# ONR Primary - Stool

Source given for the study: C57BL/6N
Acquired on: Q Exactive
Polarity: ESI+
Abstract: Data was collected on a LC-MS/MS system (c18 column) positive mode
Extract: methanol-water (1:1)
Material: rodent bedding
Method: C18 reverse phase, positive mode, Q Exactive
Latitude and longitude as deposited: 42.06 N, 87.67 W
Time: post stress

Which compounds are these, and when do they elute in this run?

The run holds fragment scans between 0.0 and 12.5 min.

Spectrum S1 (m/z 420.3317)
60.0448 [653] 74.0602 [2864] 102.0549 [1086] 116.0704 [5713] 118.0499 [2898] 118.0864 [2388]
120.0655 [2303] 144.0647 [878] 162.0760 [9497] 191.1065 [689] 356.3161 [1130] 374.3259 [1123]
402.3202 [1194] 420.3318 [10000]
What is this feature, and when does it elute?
C22H46NO6+; most likely C22H45NO6 as [M+H]+. No structure assigned. RT 348 s.
Peak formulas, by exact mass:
  m/z 60.0448 C2H6NO+
  m/z 74.0602 C3H8NO+
  m/z 102.0549 C4H8NO2+
  m/z 116.0704 C5H10NO2+
  m/z 118.0499 C4H8NO3+
  m/z 118.0864 C5H12NO2+
  m/z 120.0655 C4H10NO3+
  m/z 144.0647 C6H10NO3+
  m/z 162.0760 C6H12NO4+
  m/z 191.1065 C12H15O2+
  m/z 356.3161 C21H42NO3+ loss of CH2O2 + H2O
  m/z 374.3259 C21H44NO4+ loss of CH2O2
  m/z 402.3202 C22H44NO5+ loss of H2O
  m/z 420.3318 C22H46NO6+ precursor
Structure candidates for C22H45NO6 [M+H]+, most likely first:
  CCCCCCCCCCCCCCC(O)C(O)C(CO)NC(C(=O)O)C(C)O (in silico) (18%)
  something else (82%)

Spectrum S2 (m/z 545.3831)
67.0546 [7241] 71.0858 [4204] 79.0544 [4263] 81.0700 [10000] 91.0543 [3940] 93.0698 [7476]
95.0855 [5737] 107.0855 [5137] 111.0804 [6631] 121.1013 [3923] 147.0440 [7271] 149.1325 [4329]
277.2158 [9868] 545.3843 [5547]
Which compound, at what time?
The ion is C33H53O6+. RT 336 s.
Peak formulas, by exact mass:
  m/z 67.0546 C5H7+
  m/z 71.0858 C5H11+
  m/z 79.0544 C6H7+
  m/z 81.0700 C6H9+
  m/z 91.0543 C7H7+
  m/z 93.0698 C7H9+
  m/z 95.0855 C7H11+
  m/z 107.0855 C8H11+
  m/z 111.0804 C7H11O+
  m/z 121.1013 C9H13+
  m/z 147.0440 C9H7O2+
  m/z 149.1325 C11H17+
  m/z 277.2158 C18H29O2+
  m/z 545.3843 C33H53O6+ precursor

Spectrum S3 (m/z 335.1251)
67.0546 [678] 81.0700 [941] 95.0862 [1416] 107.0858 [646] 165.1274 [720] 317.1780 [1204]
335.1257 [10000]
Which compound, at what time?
The ion is C19H20NaO4+. Another ion of the same compound would help confirm this. RT 403 s.
Peak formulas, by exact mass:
  m/z 67.0546 C5H7+
  m/z 81.0700 C6H9+
  m/z 95.0862 C7H11+
  m/z 107.0858 C8H11+
  m/z 165.1274 C11H17O+
  m/z 335.1257 C19H20NaO4+ precursor

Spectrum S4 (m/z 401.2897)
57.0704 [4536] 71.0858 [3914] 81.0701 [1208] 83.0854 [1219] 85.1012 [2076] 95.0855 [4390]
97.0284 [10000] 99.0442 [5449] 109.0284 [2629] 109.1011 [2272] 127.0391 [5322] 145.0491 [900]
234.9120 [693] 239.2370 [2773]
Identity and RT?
The ion is C22H41O6+. RT 422 s.
Peak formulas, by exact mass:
  m/z 57.0704 C4H9+
  m/z 71.0858 C5H11+
  m/z 81.0701 C6H9+
  m/z 83.0854 C6H11+
  m/z 85.1012 C6H13+
  m/z 95.0855 C7H11+
  m/z 97.0284 C5H5O2+
  m/z 99.0442 C5H7O2+
  m/z 109.0284 C6H5O2+
  m/z 109.1011 C8H13+
  m/z 127.0391 C6H7O3+
  m/z 145.0491 C6H9O4+
  m/z 239.2370 C16H31O+

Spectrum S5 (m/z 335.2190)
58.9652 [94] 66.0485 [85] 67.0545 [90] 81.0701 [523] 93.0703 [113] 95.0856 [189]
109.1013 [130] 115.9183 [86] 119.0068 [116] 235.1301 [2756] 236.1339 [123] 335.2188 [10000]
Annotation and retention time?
C18H32NaO4+; most likely C18H32O4 as [M+Na]+. No structure assigned. RT 371 s.
Peak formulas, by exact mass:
  m/z 81.0701 C6H9+
  m/z 93.0703 C7H9+
  m/z 95.0856 C7H11+
  m/z 109.1013 C8H13+
  m/z 235.1301 C12H20NaO3+
  m/z 335.2188 C18H32NaO4+ precursor

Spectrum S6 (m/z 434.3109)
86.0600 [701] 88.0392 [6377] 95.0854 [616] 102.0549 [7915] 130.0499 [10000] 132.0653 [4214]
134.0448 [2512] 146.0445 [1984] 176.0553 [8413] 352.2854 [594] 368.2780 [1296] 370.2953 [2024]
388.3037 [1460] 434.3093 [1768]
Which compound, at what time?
C22H44NO7+; most likely C22H43NO7 as [M+H]+. No structure assigned. Class: Carboxylic acids and derivatives. RT 349 s.
Peak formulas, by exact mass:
  m/z 86.0600 C4H8NO+
  m/z 88.0392 C3H6NO2+
  m/z 95.0854 C7H11+
  m/z 102.0549 C4H8NO2+
  m/z 130.0499 C5H8NO3+
  m/z 132.0653 C5H10NO3+
  m/z 134.0448 C4H8NO4+
  m/z 146.0445 C5H8NO4+
  m/z 176.0553 C6H10NO5+
  m/z 352.2854 C21H38NO3+ loss of CH6O4
  m/z 370.2953 C21H40NO4+ loss of CH2O2 + H2O
  m/z 434.3093 C22H44NO7+ precursor
Structure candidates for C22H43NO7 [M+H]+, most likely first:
  CCCCCCCCCCCCCCC(O)C(O)C(CO)N(CC(=O)O)CC(=O)O (in silico) (7%)
  CCCCCCCCCCCCCCC(O)C(O)C(CO)NC(CC(=O)O)C(=O)O (in silico) (5%)
  something else (88%)

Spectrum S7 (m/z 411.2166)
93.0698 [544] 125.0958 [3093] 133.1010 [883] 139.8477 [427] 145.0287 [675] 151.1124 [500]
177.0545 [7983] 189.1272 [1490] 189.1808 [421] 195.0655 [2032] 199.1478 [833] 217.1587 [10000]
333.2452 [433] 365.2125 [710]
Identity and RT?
The ion is C25H31O5+. RT 367 s.
Peak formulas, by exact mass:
  m/z 93.0698 C7H9+
  m/z 125.0958 C8H13O+
  m/z 133.1010 C10H13+
  m/z 145.0287 C9H5O2+
  m/z 151.1124 C10H15O+
  m/z 177.0545 C10H9O3+
  m/z 189.1272 C13H17O+
  m/z 195.0655 C10H11O4+
  m/z 199.1478 C15H19+
  m/z 217.1587 C15H21O+

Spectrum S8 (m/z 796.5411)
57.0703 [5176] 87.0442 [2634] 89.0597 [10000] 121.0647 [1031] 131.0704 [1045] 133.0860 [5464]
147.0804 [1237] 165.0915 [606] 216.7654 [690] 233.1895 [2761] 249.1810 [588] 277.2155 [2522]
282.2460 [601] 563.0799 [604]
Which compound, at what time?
C40H78NO14+; most likely C40H74O14 as [M+NH4]+. No structure assigned. RT 385 s.
Peak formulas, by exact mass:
  m/z 57.0703 C4H9+
  m/z 87.0442 C4H7O2+
  m/z 89.0597 C4H9O2+
  m/z 121.0647 C8H9O+
  m/z 131.0704 C6H11O3+
  m/z 133.0860 C6H13O3+
  m/z 147.0804 C10H11O+
  m/z 165.0915 C10H13O2+
  m/z 233.1895 C16H25O+
  m/z 277.2155 C18H29O2+
Structure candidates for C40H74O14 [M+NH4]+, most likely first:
  Triton X-100.13, CC(C)(C)CC(C)(C)c1ccc(OCCOCCOCCOCCOCCOCCOCCOCCOCCOCCOCCOCCOCCO)cc1 (48%)
  CCCCCCCCc1ccc(OCCOCCOCCOCCOCCOCCOCCOCCOCCOCCOCCOCCOCCO)cc1 (15%)
  something else (37%)

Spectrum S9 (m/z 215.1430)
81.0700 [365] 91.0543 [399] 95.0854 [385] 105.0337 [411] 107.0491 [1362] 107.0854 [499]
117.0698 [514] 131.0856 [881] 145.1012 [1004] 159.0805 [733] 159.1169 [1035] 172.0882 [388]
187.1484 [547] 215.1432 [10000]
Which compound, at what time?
The ion is C15H19O+. RT 375 s.
Peak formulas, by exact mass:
  m/z 81.0700 C6H9+
  m/z 91.0543 C7H7+
  m/z 95.0854 C7H11+
  m/z 105.0337 C7H5O+
  m/z 107.0491 C7H7O+
  m/z 107.0854 C8H11+
  m/z 117.0698 C9H9+ loss of C6H10O
  m/z 131.0856 C10H11+ loss of C5H8O
  m/z 145.1012 C11H13+ loss of C4H6O
  m/z 159.0805 C11H11O+ loss of C4H8
  m/z 159.1169 C12H15+ loss of C3H4O
  m/z 172.0882 C12H12O+•
  m/z 187.1484 C14H19+ loss of CO
  m/z 215.1432 C15H19O+ precursor

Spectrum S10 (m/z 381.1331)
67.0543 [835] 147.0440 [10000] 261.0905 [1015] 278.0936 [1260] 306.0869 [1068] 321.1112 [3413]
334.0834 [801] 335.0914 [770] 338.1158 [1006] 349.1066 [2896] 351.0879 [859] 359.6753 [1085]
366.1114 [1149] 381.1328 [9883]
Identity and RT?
Best ion formula, uncertain: C22H21O6+. RT 349 s.
Peak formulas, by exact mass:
  m/z 67.0543 C5H7+
  m/z 147.0440 C9H7O2+
  m/z 261.0905 C18H13O2+
  m/z 278.0936 C18H14O3+•
  m/z 321.1112 C20H17O4+ loss of C2H4O2
  m/z 335.0914 C20H15O5+ loss of C2H6O
  m/z 338.1158 C20H18O5+•
  m/z 349.1066 C21H17O5+ loss of CH4O
  m/z 381.1328 C22H21O6+ precursor

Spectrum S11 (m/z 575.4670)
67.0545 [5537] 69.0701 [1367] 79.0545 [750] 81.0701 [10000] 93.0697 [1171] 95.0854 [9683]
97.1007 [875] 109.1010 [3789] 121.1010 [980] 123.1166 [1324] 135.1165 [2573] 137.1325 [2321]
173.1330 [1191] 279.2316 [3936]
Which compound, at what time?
Best ion formula, uncertain: C36H63O5+. RT 412 s.
Peak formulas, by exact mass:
  m/z 67.0545 C5H7+
  m/z 69.0701 C5H9+
  m/z 79.0545 C6H7+
  m/z 81.0701 C6H9+
  m/z 93.0697 C7H9+
  m/z 95.0854 C7H11+
  m/z 97.1007 C7H13+
  m/z 109.1010 C8H13+
  m/z 121.1010 C9H13+
  m/z 123.1166 C9H15+
  m/z 135.1165 C10H15+
  m/z 137.1325 C10H17+
  m/z 173.1330 C13H17+
  m/z 279.2316 C18H31O2+

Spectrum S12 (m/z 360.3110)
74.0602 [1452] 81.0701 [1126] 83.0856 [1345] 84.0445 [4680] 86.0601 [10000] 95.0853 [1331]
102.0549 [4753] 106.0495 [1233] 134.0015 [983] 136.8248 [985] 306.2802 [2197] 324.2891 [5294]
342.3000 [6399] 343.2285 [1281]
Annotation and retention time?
C20H42NO4+; most likely C20H41NO4 as [M+H]+. No structure assigned. RT 352 s.
Peak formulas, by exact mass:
  m/z 74.0602 C3H8NO+
  m/z 81.0701 C6H9+
  m/z 83.0856 C6H11+
  m/z 84.0445 C4H6NO+
  m/z 86.0601 C4H8NO+
  m/z 95.0853 C7H11+
  m/z 102.0549 C4H8NO2+
  m/z 106.0495 C3H8NO3+
  m/z 306.2802 C20H36NO+ loss of 3 H2O
  m/z 324.2891 C20H38NO2+ loss of 2 H2O
  m/z 342.3000 C20H40NO3+ loss of H2O

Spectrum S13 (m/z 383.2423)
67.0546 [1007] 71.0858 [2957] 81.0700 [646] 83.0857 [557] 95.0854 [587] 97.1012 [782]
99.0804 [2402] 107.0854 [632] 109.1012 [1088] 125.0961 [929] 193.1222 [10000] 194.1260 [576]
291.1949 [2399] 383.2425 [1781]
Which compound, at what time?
Best ion formula, uncertain: C21H35O6+. RT 335 s.
Peak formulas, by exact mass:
  m/z 67.0546 C5H7+
  m/z 71.0858 C5H11+
  m/z 81.0700 C6H9+
  m/z 83.0857 C6H11+
  m/z 95.0854 C7H11+
  m/z 97.1012 C7H13+
  m/z 99.0804 C6H11O+
  m/z 107.0854 C8H11+
  m/z 109.1012 C8H13+
  m/z 125.0961 C8H13O+
  m/z 193.1222 C12H17O2+
  m/z 291.1949 C18H27O3+ loss of C3H8O3
  m/z 383.2425 C21H35O6+ precursor

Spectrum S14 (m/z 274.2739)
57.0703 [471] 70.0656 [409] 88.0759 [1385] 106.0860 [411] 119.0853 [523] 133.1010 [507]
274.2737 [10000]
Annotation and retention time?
The ion is C16H36NO2+. RT 430 s.
Peak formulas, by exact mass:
  m/z 57.0703 C4H9+
  m/z 70.0656 C4H8N+
  m/z 88.0759 C4H10NO+
  m/z 106.0860 C4H12NO2+
  m/z 274.2737 C16H36NO2+ precursor

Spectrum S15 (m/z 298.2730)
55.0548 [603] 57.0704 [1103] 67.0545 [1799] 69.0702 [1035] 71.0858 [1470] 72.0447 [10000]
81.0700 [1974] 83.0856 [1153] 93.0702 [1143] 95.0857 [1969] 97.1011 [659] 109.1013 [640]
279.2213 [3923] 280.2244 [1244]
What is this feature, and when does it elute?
The ion is C18H36NO2+. RT 357 s.
Peak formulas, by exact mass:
  m/z 55.0548 C4H7+
  m/z 57.0704 C4H9+
  m/z 67.0545 C5H7+
  m/z 69.0702 C5H9+
  m/z 71.0858 C5H11+
  m/z 72.0447 C3H6NO+
  m/z 81.0700 C6H9+
  m/z 83.0856 C6H11+
  m/z 93.0702 C7H9+
  m/z 95.0857 C7H11+
  m/z 97.1011 C7H13+
  m/z 109.1013 C8H13+

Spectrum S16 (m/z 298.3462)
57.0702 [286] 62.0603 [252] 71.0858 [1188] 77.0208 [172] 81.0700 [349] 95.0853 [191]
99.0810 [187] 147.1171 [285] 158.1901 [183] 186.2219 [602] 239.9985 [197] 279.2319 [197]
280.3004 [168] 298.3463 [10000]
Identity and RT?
The ion is C20H44N+. RT 404 s.
Peak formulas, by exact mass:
  m/z 57.0702 C4H9+
  m/z 71.0858 C5H11+
  m/z 158.1901 C10H24N+
  m/z 186.2219 C12H28N+
  m/z 298.3463 C20H44N+ precursor

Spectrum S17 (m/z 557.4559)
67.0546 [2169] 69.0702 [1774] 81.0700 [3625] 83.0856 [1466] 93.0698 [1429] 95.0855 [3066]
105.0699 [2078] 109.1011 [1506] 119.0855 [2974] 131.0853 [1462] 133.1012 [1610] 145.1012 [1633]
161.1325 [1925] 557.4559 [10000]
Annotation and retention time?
The ion is C36H61O4+. RT 381 s.
Peak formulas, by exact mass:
  m/z 67.0546 C5H7+
  m/z 69.0702 C5H9+
  m/z 81.0700 C6H9+
  m/z 83.0856 C6H11+
  m/z 93.0698 C7H9+
  m/z 95.0855 C7H11+
  m/z 105.0699 C8H9+
  m/z 109.1011 C8H13+
  m/z 119.0855 C9H11+
  m/z 131.0853 C10H11+
  m/z 133.1012 C10H13+
  m/z 145.1012 C11H13+
  m/z 161.1325 C12H17+
  m/z 557.4559 C36H61O4+ precursor

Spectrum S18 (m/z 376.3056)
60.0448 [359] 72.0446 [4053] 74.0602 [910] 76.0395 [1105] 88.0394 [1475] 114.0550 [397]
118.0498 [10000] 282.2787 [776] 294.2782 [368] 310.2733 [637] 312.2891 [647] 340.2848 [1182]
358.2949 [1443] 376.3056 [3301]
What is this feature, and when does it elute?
The ion is C20H42NO5+. Class: Carboxylic acids and derivatives. RT 348 s.
Peak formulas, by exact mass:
  m/z 72.0446 C3H6NO+
  m/z 74.0602 C3H8NO+
  m/z 76.0395 C2H6NO2+
  m/z 88.0394 C3H6NO2+
  m/z 118.0498 C4H8NO3+
  m/z 282.2787 C18H36NO+ loss of C2H6O4
  m/z 310.2733 C19H36NO2+ loss of CH6O3
  m/z 312.2891 C19H38NO2+ loss of CH2O2 + H2O
  m/z 340.2848 C20H38NO3+ loss of 2 H2O
  m/z 358.2949 C20H40NO4+ loss of H2O
  m/z 376.3056 C20H42NO5+ precursor

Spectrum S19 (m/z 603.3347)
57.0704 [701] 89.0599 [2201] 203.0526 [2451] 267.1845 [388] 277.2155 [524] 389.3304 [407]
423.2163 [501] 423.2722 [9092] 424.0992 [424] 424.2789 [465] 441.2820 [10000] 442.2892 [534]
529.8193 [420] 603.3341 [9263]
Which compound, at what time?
C28H52NaO12+; most likely C28H52O12 as [M+Na]+. No structure assigned. RT 387 s.
Peak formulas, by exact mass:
  m/z 57.0704 C4H9+
  m/z 89.0599 C4H9O2+
  m/z 203.0526 C6H12NaO6+
  m/z 277.2155 C18H29O2+
  m/z 423.2722 C22H40NaO6+
  m/z 441.2820 C22H42NaO7+
  m/z 603.3341 C28H52NaO12+ precursor

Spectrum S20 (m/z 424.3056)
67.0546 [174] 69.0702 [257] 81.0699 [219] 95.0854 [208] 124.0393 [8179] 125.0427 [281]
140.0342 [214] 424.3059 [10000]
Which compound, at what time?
The ion is C24H42NO5+. RT 370 s.
Peak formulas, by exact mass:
  m/z 124.0393 C6H6NO2+
  m/z 424.3059 C24H42NO5+ precursor

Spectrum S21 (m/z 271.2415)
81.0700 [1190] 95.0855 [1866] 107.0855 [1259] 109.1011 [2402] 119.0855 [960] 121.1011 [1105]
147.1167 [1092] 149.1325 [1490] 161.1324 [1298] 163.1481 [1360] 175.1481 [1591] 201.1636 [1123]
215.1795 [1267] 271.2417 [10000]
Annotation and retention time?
The ion is C20H31+. RT 334 s.
Peak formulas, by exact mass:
  m/z 81.0700 C6H9+
  m/z 95.0855 C7H11+
  m/z 107.0855 C8H11+
  m/z 109.1011 C8H13+
  m/z 119.0855 C9H11+
  m/z 121.1011 C9H13+
  m/z 147.1167 C11H15+
  m/z 149.1325 C11H17+
  m/z 161.1324 C12H17+
  m/z 163.1481 C12H19+
  m/z 175.1481 C13H19+ loss of C7H12
  m/z 201.1636 C15H21+ loss of C5H10
  m/z 215.1795 C16H23+ loss of C4H8
  m/z 271.2417 C20H31+ precursor

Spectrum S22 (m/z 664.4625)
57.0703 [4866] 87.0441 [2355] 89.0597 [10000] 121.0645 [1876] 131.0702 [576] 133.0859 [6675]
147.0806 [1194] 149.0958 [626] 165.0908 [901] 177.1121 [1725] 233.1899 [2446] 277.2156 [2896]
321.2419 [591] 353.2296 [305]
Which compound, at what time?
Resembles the [M+NH4]+ spectrum of Nonoxynol-9 (CCCCCCCCCc1ccc(OCCOCCOCCOCCOCCOCCOCCOCCOCCO)cc1, m/z 634.4525); the precursor differs by +CH2O. Formula C34H62O11, [M+NH4]+. The scaffold is a hypothesis. RT 386 s.
Peak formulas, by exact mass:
  m/z 57.0703 C4H9+
  m/z 87.0441 C4H7O2+
  m/z 89.0597 C4H9O2+
  m/z 121.0645 C8H9O+
  m/z 131.0702 C6H11O3+
  m/z 133.0859 C6H13O3+
  m/z 147.0806 C10H11O+
  m/z 149.0958 C10H13O+
  m/z 165.0908 C10H13O2+
  m/z 177.1121 C8H17O4+
  m/z 277.2156 C18H29O2+
  m/z 321.2419 C20H33O3+

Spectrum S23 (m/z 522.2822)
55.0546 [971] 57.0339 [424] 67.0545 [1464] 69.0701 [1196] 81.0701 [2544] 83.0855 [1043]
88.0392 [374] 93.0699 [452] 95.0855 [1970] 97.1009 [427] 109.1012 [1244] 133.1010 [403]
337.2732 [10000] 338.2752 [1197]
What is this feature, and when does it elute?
The ion is C24H45NO9P+. RT 349 s.
Peak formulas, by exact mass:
  m/z 55.0546 C4H7+
  m/z 57.0339 C3H5O+
  m/z 67.0545 C5H7+
  m/z 69.0701 C5H9+
  m/z 81.0701 C6H9+
  m/z 83.0855 C6H11+
  m/z 93.0699 C7H9+
  m/z 95.0855 C7H11+
  m/z 97.1009 C7H13+
  m/z 109.1012 C8H13+
  m/z 133.1010 C10H13+
  m/z 337.2732 C21H37O3+

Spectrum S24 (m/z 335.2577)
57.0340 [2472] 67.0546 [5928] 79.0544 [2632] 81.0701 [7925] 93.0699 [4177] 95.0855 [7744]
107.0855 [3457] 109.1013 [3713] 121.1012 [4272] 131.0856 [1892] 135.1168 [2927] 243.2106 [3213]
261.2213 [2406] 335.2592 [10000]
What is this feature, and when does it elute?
The ion is C21H35O3+. RT 351 s.
Peak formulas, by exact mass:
  m/z 57.0340 C3H5O+
  m/z 67.0546 C5H7+
  m/z 79.0544 C6H7+
  m/z 81.0701 C6H9+
  m/z 93.0699 C7H9+
  m/z 95.0855 C7H11+
  m/z 107.0855 C8H11+
  m/z 109.1013 C8H13+
  m/z 121.1012 C9H13+
  m/z 131.0856 C10H11+
  m/z 135.1168 C10H15+
  m/z 243.2106 C18H27+ loss of C3H8O3
  m/z 261.2213 C18H29O+ loss of C3H6O2
  m/z 335.2592 C21H35O3+ precursor

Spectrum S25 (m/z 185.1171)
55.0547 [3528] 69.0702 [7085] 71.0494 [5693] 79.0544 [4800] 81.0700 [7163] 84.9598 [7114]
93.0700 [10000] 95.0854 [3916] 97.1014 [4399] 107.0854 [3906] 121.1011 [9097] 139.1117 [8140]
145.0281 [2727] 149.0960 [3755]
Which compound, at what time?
C10H17O3+; most likely C10H16O3 as [M+H]+. No structure assigned. RT 339 s.
Peak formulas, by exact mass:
  m/z 55.0547 C4H7+
  m/z 69.0702 C5H9+
  m/z 71.0494 C4H7O+
  m/z 79.0544 C6H7+
  m/z 81.0700 C6H9+
  m/z 93.0700 C7H9+ loss of C3H8O3
  m/z 95.0854 C7H11+ loss of C3H6O3
  m/z 97.1014 C7H13+ loss of C3H4O3
  m/z 107.0854 C8H11+ loss of C2H6O3
  m/z 121.1011 C9H13+ loss of CH2O2 + H2O
  m/z 139.1117 C9H15O+ loss of CH2O2
  m/z 149.0960 C10H13O+ loss of 2 H2O
Structure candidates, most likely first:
  Sebacic acid, O=C(O)CCCCCCCCC(=O)O as [M+H-H2O]+ (7%)
  oxacycloundecane-2,3-dione, O=C1CCCCCCCCOC1=O as [M+H]+ (7%)
  9-methyloxecane-2,8-dione, CC1COC(=O)CCCCCC1=O as [M+H]+ (5%)
  oxacycloundecane-2,11-dione, O=C1CCCCCCCCC(=O)O1 as [M+H]+ (4%)
  3-pentyloxane-2,6-dione, CCCCCC1CCC(=O)OC1=O as [M+H]+ (3%)
  something else (74%)

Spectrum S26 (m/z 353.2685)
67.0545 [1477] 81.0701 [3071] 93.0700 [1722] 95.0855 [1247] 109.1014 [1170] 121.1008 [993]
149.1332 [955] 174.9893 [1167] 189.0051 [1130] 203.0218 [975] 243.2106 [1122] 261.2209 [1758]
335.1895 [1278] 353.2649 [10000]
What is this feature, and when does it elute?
Level 3: C21H36O4 | [M+H]+ | MG 18:3 or isomer. Double-bond position and branching are not determined. RT 409 s.
Peak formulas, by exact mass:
  m/z 67.0545 C5H7+
  m/z 81.0701 C6H9+
  m/z 93.0700 C7H9+
  m/z 95.0855 C7H11+
  m/z 109.1014 C8H13+
  m/z 121.1008 C9H13+
  m/z 149.1332 C11H17+
  m/z 243.2106 C18H27+
  m/z 261.2209 C18H29O+ loss of C3H8O3
  m/z 353.2649 C21H37O4+ precursor

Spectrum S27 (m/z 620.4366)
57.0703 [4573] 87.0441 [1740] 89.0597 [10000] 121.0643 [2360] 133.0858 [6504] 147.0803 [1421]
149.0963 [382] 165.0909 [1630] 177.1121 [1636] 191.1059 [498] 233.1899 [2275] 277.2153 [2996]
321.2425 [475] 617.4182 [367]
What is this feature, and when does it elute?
Level 3: related to the [M+NH4]+ ion of Nonoxynol-9, CCCCCCCCCc1ccc(OCCOCCOCCOCCOCCOCCOCCOCCOCCO)cc1, with -CH2 (-14.0157 Da). Ion C32H62NO10+, neutral C32H58O10. Most simply one CH2 fewer (demethylated form or lower homolog), position undetermined. Treat the relationship as a lead only. RT 388 s.
Peak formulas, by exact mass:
  m/z 57.0703 C4H9+
  m/z 87.0441 C4H7O2+
  m/z 89.0597 C4H9O2+
  m/z 121.0643 C8H9O+
  m/z 133.0858 C6H13O3+
  m/z 147.0803 C10H11O+
  m/z 149.0963 C10H13O+
  m/z 165.0909 C10H13O2+
  m/z 177.1121 C8H17O4+
  m/z 191.1059 C12H15O2+
  m/z 233.1899 C16H25O+
  m/z 277.2153 C18H29O2+
  m/z 321.2425 C20H33O3+

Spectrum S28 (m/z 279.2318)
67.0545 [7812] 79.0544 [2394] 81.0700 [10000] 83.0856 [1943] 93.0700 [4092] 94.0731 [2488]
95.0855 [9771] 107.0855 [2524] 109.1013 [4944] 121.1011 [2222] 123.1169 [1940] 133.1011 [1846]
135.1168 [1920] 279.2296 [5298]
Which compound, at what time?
C18H32O3, seen as [M+H-H2O]+: FA 18:2;O. Only the carbons, unsaturation and extra oxygens of the chain are known. RT 348 s.
Peak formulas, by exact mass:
  m/z 67.0545 C5H7+
  m/z 79.0544 C6H7+
  m/z 81.0700 C6H9+
  m/z 83.0856 C6H11+
  m/z 93.0700 C7H9+
  m/z 95.0855 C7H11+
  m/z 107.0855 C8H11+
  m/z 109.1013 C8H13+
  m/z 121.1011 C9H13+
  m/z 123.1169 C9H15+
  m/z 133.1011 C10H13+
  m/z 135.1168 C10H15+
  m/z 279.2296 C18H31O2+ precursor

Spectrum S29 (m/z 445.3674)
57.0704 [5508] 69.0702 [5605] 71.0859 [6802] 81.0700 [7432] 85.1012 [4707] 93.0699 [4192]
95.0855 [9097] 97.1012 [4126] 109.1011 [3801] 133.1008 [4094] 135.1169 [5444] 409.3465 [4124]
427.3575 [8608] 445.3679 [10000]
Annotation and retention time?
C29H49O3+; most likely C29H48O3 as [M+H]+. No structure assigned. RT 423 s.
Peak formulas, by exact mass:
  m/z 57.0704 C4H9+
  m/z 69.0702 C5H9+
  m/z 71.0859 C5H11+
  m/z 81.0700 C6H9+
  m/z 85.1012 C6H13+
  m/z 93.0699 C7H9+
  m/z 95.0855 C7H11+
  m/z 97.1012 C7H13+
  m/z 109.1011 C8H13+
  m/z 133.1008 C10H13+
  m/z 135.1169 C10H15+
  m/z 409.3465 C29H45O+ loss of 2 H2O
  m/z 427.3575 C29H47O2+ loss of H2O
  m/z 445.3679 C29H49O3+ precursor

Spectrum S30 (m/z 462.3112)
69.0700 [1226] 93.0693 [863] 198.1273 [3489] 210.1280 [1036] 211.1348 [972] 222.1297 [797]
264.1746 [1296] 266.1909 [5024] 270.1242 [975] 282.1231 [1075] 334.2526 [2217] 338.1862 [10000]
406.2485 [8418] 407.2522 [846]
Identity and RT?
Tentative: echinulin (C29H39N3O2, [M+H]+), C=CC(C)(C)c1[nH]c2c(CC=C(C)C)cc(CC=C(C)C)cc2c1CC1NC(=O)C(C)NC1=O, or a close isomer. RT 402 s.
Peak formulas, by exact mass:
  m/z 198.1273 C14H16N+
  m/z 210.1280 C15H16N+
  m/z 264.1746 C19H22N+
  m/z 266.1909 C19H24N+
  m/z 270.1242 C15H16N3O2+
  m/z 282.1231 C16H16N3O2+
  m/z 334.2526 C24H32N+
  m/z 338.1862 C20H24N3O2+
  m/z 406.2485 C25H32N3O2+ loss of C4H8

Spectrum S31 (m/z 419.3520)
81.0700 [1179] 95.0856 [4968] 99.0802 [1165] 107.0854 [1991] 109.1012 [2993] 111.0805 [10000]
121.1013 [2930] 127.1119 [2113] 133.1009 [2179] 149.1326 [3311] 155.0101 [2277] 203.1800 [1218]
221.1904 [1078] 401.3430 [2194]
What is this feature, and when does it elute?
The ion is C27H47O3+. RT 414 s.
Peak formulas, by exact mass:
  m/z 81.0700 C6H9+
  m/z 95.0856 C7H11+
  m/z 99.0802 C6H11O+
  m/z 107.0854 C8H11+
  m/z 109.1012 C8H13+
  m/z 111.0805 C7H11O+
  m/z 121.1013 C9H13+
  m/z 127.1119 C8H15O+
  m/z 133.1009 C10H13+
  m/z 149.1326 C11H17+
  m/z 203.1800 C15H23+
  m/z 221.1904 C15H25O+

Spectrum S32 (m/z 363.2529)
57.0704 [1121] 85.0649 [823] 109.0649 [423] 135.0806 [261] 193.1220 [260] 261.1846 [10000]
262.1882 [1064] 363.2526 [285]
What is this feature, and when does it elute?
The ion is C22H35O4+. RT 370 s.
Peak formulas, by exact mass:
  m/z 57.0704 C4H9+
  m/z 85.0649 C5H9O+
  m/z 109.0649 C7H9O+
  m/z 261.1846 C17H25O2+
  m/z 363.2526 C22H35O4+ precursor
